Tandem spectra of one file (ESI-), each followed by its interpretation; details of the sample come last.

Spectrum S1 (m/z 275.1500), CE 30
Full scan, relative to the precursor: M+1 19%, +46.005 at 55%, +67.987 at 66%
59.014 97 C2H3O2-
62.954 38
73.030 46 C3H5O2-
87.009 43 C3H3O3-
95.124 32
99.045 43 C5H7O2-
143.071 63 C7H11O3-
169.053 34
275.151 100 precursor
What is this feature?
Composition C13H23O6-; not identified further. Estimated probability 0.99. Observed at 2.5 min.

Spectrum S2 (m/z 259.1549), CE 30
59.014 59 C2H3O2-
73.029 18 C3H5O2-
81.909 17
87.009 100 C3H3O3-
99.045 22 C5H7O2-
145.049 20
153.092 21 C9H13O2-
259.155 49 precursor
What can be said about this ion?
Composition C13H23O5-; not identified further. Estimated probability 1.00. Observed at 2.5 min.

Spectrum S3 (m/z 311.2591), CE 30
223.207 25 C15H27O- (loss of C4H8O2)
267.198 15
311.260 100 precursor
Annotation?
Composition C19H35O3-; not identified further. Estimated probability 0.98. Observed at 2.5 min.

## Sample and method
MS platform: Thermo Orbitrap ID-X Tribrid
Study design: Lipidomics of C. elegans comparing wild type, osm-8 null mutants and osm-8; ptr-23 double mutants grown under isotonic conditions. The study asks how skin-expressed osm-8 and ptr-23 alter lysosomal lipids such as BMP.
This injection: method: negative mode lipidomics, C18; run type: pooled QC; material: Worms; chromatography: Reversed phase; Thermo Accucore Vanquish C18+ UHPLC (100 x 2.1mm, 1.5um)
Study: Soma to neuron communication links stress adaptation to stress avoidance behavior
